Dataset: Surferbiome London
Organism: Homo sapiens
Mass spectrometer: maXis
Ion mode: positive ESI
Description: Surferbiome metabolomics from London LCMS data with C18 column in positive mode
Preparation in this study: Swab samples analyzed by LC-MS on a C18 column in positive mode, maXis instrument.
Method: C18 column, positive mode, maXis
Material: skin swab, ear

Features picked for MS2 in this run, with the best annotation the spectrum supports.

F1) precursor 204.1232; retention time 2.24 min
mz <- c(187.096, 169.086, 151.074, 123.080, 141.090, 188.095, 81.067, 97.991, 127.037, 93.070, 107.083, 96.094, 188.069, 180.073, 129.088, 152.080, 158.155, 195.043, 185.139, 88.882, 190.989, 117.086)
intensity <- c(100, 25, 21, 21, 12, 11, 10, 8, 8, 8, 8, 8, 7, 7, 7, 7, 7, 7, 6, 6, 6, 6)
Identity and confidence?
Composition C9H18NO4+; not identified further.
Peak formulas, by exact mass: m/z 93.070 C7H9+ loss of C2H9NO4; m/z 123.080 C8H11O+ loss of CH7NO3; m/z 141.090 C8H13O2+ loss of CH5NO2; m/z 151.074 C9H11O2+ loss of 2 H2O + NH3; m/z 169.086 C9H13O3+ loss of H2O + NH3; m/z 187.096 C9H15O4+ loss of NH3

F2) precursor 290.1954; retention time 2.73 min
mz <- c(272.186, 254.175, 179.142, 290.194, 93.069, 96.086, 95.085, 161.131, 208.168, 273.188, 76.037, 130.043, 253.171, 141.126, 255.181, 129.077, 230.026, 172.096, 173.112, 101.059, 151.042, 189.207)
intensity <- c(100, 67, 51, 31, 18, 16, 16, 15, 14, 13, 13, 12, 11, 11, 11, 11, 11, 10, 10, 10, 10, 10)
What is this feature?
Tentative composition C14H28NO5+.
Peak formulas, by exact mass: m/z 93.069 C7H9+ loss of C7H19NO5; m/z 95.085 C7H11+ loss of C7H17NO5; m/z 101.059 C5H9O2+ loss of C9H19NO3; m/z 161.131 C12H17+ loss of C2H11NO5; m/z 172.096 C8H14NO3+ loss of C6H14O2; m/z 179.142 C12H19O+ loss of C2H9NO4; m/z 208.168 C13H22NO+ loss of CH6O4; m/z 254.175 C14H24NO3+ loss of 2 H2O; m/z 272.186 C14H26NO4+ loss of H2O; m/z 290.194 precursor

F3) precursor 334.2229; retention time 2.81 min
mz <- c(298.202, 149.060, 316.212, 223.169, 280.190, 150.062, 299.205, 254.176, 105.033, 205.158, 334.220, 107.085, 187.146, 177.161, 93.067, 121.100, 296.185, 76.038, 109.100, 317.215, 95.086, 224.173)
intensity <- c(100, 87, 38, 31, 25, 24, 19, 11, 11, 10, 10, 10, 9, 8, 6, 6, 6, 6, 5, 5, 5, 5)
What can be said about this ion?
C16H32NO6+; most likely C16H31NO6 as [M+H]+. No structure assigned.
Peak formulas, by exact mass: m/z 76.038 C2H6NO2+; m/z 95.086 C7H11+; m/z 105.033 C7H5O+; m/z 107.085 C8H11+; m/z 109.100 C8H13+; m/z 121.100 C9H13+; m/z 149.060 C9H9O2+ loss of C7H23NO4; m/z 187.146 C14H19+ loss of C2H13NO6; m/z 205.158 C14H21O+ loss of C2H11NO5; m/z 223.169 C14H23O2+ loss of C2H9NO4; m/z 280.190 C16H26NO3+ loss of 3 H2O; m/z 298.202 C16H28NO4+ loss of 2 H2O; m/z 316.212 C16H30NO5+ loss of H2O; m/z 334.220 precursor

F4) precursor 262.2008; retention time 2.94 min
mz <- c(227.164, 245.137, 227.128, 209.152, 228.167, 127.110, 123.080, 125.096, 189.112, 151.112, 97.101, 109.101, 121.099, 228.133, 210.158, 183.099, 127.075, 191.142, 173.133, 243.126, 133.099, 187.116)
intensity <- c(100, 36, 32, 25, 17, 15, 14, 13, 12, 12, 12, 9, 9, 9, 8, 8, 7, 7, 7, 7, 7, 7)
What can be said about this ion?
C13H28NO4+; most likely C13H24O4 as [M+NH4]+. No structure assigned.
Peak formulas, by exact mass: m/z 97.101 C7H13+ loss of C6H15NO4; m/z 109.101 C8H13+ loss of C5H15NO4; m/z 123.080 C8H11O+ loss of C5H17NO3; m/z 125.096 C8H13O+ loss of C5H15NO3; m/z 127.075 C7H11O2+ loss of C6H17NO2; m/z 127.110 C8H15O+ loss of C5H13NO3; m/z 173.133 C13H17+ loss of H11NO4; m/z 189.112 C9H17O4+ loss of C4H11N; m/z 191.142 C13H19O+ loss of H9NO3; m/z 209.152 C13H21O2+ loss of 2 H2O + NH3; m/z 227.164 C13H23O3+ loss of H2O + NH3

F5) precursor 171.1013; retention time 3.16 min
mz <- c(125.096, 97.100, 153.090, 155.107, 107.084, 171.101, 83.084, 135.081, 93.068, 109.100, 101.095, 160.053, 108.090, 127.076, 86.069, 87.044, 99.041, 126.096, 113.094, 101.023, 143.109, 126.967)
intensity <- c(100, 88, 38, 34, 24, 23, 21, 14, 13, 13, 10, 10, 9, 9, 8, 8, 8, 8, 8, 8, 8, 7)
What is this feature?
Composition C9H15O3+; not identified further.
Peak formulas, by exact mass: m/z 83.084 C6H11+ loss of C3H4O3; m/z 87.044 C4H7O2+ loss of C5H8O; m/z 97.100 C7H13+ loss of C2H2O3; m/z 101.023 C4H5O3+ loss of C5H10; m/z 101.095 C6H13O+ loss of C3H2O2; m/z 109.100 C8H13+ loss of CH2O3; m/z 125.096 C8H13O+ loss of CH2O2; m/z 127.076 C7H11O2+ loss of C2H4O; m/z 135.081 C9H11O+ loss of 2 H2O; m/z 153.090 C9H13O2+ loss of H2O; m/z 171.101 precursor

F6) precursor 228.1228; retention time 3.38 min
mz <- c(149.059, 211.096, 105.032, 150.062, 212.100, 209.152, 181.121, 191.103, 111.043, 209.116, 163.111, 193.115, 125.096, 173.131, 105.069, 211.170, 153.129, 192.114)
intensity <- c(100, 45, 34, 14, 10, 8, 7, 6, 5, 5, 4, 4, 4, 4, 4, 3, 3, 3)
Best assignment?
C11H18NO4+; most likely C11H14O4 as [M+NH4]+. No structure assigned.
Peak formulas, by exact mass: m/z 105.032 C7H5O+ loss of C4H13NO3; m/z 111.043 C6H7O2+ loss of C5H11NO2; m/z 149.059 C9H9O2+ loss of C2H9NO2; m/z 211.096 C11H15O4+ loss of NH3
Possible structures for C11H14O4 [M+NH4]+ (probability): 2-(2-Hydroxyethoxy)ethyl benzoate, O=C(OCCOCCO)c1ccccc1: 50%; something else: 50%

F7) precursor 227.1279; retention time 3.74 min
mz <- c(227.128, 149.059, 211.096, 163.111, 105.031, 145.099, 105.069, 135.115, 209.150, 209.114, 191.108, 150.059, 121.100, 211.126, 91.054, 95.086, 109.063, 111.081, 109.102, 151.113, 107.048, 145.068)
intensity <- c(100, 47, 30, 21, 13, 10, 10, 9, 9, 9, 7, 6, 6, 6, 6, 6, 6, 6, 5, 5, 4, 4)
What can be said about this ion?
Composition C12H19O4+; not identified further.
Peak formulas, by exact mass: m/z 91.054 C7H7+ loss of C5H12O4; m/z 95.086 C7H11+ loss of C5H8O4; m/z 105.069 C8H9+ loss of C4H10O4; m/z 107.048 C7H7O+ loss of C5H12O3; m/z 111.081 C7H11O+ loss of C5H8O3; m/z 121.100 C9H13+ loss of C3H6O4; m/z 149.059 C9H9O2+ loss of C3H10O2; m/z 163.111 C11H15O+ loss of CH2O2 + H2O; m/z 211.096 C11H15O4+ loss of CH4; m/z 227.128 precursor
Possible structures for C12H18O4 [M+H]+ (probability): Senkyunolide N, CCCCC1OC(=O)C2=C1CCC(O)C2O: 29%; something else: 71%

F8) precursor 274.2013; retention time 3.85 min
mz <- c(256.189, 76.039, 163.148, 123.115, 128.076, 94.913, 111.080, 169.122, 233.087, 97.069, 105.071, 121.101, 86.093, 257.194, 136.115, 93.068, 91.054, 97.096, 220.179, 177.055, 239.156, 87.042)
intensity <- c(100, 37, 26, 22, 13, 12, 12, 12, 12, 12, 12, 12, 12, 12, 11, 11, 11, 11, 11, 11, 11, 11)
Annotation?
Composition C14H28NO4+; not identified further.
Peak formulas, by exact mass: m/z 76.039 C2H6NO2+ loss of C12H22O2; m/z 91.054 C7H7+ loss of C7H21NO4; m/z 111.080 C7H11O+ loss of C7H17NO3; m/z 121.101 C9H13+ loss of C5H15NO4; m/z 123.115 C9H15+ loss of C5H13NO4; m/z 163.148 C12H19+ loss of C2H9NO4; m/z 169.122 C10H17O2+ loss of C4H11NO2; m/z 256.189 C14H26NO3+ loss of H2O
Possible structures for C14H27NO4 [M+H]+ (probability): 2-(11-hydroxydodecanoylamino)acetic acid, CC(O)CCCCCCCCCC(=O)NCC(=O)O: 5%; 2-(9-hydroxydodecanoylamino)acetic acid, CCCC(O)CCCCCCCC(=O)NCC(=O)O: 5%; 2-(12-hydroxydodecanoylamino)acetic acid, O=C(O)CNC(=O)CCCCCCCCCCCO: 4%; 2-(10-hydroxydodecanoylamino)acetic acid, CCC(O)CCCCCCCCC(=O)NCC(=O)O: 3%; something else: 83%

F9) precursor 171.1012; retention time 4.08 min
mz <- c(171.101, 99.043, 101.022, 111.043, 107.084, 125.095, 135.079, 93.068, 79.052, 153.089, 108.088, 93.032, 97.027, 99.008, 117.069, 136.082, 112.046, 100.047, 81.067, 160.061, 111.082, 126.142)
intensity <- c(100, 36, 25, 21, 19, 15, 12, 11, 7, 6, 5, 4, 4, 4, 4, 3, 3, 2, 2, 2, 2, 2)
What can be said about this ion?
C9H15O3+; most likely C9H14O3 as [M+H]+. No structure assigned.
Peak formulas, by exact mass: m/z 97.027 C5H5O2+ loss of C4H10O; m/z 99.008 C4H3O3+ loss of C5H12; m/z 99.043 C5H7O2+ loss of C4H8O; m/z 107.084 C8H11+ loss of CH2O2 + H2O; m/z 111.043 C6H7O2+ loss of C3H8O; m/z 117.069 C9H9+ loss of 3 H2O; m/z 125.095 C8H13O+ loss of CH2O2; m/z 135.079 C9H11O+ loss of 2 H2O; m/z 171.101 precursor

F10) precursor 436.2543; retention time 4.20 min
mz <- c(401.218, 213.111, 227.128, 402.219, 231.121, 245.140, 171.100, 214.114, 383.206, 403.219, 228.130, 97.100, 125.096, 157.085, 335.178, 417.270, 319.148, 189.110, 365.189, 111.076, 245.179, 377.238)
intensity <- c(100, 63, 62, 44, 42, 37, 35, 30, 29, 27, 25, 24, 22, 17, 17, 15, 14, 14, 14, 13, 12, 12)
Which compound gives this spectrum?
Composition C20H38NO9+; not identified further.
Peak formulas, by exact mass: m/z 125.096 C8H13O+; m/z 157.085 C8H13O3+; m/z 171.100 C9H15O3+; m/z 213.111 C11H17O4+; m/z 227.128 C12H19O4+; m/z 231.121 C11H19O5+; m/z 383.206 C20H31O7+ loss of 2 H2O + NH3; m/z 401.218 C20H33O8+ loss of H2O + NH3; m/z 403.219 C19H33NO8+•

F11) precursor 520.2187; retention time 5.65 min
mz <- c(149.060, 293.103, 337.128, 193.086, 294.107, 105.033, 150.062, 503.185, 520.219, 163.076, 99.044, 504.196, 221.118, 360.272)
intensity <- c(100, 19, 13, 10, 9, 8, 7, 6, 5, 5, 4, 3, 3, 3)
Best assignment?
C26H34NO10+; most likely C26H30O10 as [M+NH4]+. No structure assigned.
Peak formulas, by exact mass: m/z 99.044 C5H7O2+; m/z 105.033 C7H5O+; m/z 149.060 C9H9O2+; m/z 193.086 C11H13O3+; m/z 293.103 C18H15NO3+•; m/z 337.128 C17H21O7+ loss of C9H13NO3; m/z 520.219 precursor
Possible structures for C26H30O10 [M+NH4]+ (probability): O=C(CCC(=O)OCCOCCOC(=O)c1ccccc1)OCCOCCOC(=O)c1ccccc1 (in silico): 23%; something else: 77%

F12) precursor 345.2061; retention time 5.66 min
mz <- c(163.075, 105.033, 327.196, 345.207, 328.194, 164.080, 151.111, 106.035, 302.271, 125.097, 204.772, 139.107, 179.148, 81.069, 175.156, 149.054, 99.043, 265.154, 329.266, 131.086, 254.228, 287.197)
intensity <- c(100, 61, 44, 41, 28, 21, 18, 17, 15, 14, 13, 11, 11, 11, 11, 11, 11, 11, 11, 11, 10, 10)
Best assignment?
Composition C21H29O4+; not identified further.
Peak formulas, by exact mass: m/z 81.069 C6H9+; m/z 99.043 C5H7O2+; m/z 105.033 C7H5O+; m/z 131.086 C10H11+; m/z 151.111 C10H15O+ loss of C11H14O3; m/z 163.075 C10H11O2+ loss of C11H18O2; m/z 327.196 C21H27O3+ loss of H2O; m/z 345.207 precursor
Possible structures for C21H28O4 [M+H]+ (probability): Ganomycin B, CC(C)=CCCC(C)=CCCC(=CCc1cc(O)ccc1O)C(=O)O: 12%; something else: 88%

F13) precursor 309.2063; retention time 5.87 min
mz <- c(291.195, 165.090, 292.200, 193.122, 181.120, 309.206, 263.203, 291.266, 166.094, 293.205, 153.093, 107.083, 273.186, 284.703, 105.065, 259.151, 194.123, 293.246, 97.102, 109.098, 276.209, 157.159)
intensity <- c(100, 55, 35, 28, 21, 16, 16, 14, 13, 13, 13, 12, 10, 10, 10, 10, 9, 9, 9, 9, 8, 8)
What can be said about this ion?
Composition C18H29O4+; not identified further.
Peak formulas, by exact mass: m/z 165.090 C10H13O2+ loss of C8H16O2; m/z 181.120 C11H17O2+ loss of C7H12O2; m/z 193.122 C12H17O2+ loss of C6H12O2; m/z 291.195 C18H27O3+ loss of H2O; m/z 309.206 precursor

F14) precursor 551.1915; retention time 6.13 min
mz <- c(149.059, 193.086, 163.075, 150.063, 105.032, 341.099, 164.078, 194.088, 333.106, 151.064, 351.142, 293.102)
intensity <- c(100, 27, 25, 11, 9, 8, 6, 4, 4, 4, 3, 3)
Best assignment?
C30H31O10+; most likely C30H30O10 as [M+H]+. No structure assigned. Class: Benzene and substituted derivatives.
Peak formulas, by exact mass: m/z 105.032 C7H5O+; m/z 149.059 C9H9O2+; m/z 163.075 C10H11O2+; m/z 193.086 C11H13O3+; m/z 341.099 C19H17O6+
Possible structures for C30H30O10 [M+H]+ (probability): O=C(OCCOCCOC(=O)c1ccccc1C(=O)OCCOCCOC(=O)c1ccccc1)c1ccccc1 (in silico): 22%; something else: 78%

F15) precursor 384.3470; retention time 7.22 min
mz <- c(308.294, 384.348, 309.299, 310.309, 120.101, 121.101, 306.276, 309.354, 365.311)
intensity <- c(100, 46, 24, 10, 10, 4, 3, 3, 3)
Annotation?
C23H46NO3+; most likely C23H45NO3 as [M+H]+. No structure assigned.
Peak formulas, by exact mass: m/z 120.101 C5H14NO2+; m/z 308.294 C20H38NO+ loss of C3H8O2; m/z 310.309 C20H40NO+ loss of C3H6O2; m/z 384.348 precursor
Possible structures for C23H45NO3 [M+H]+ (probability): CCCCCCCCC=CCCCCCCCC(=O)NCCOCCOC (in silico): 14%; something else: 86%
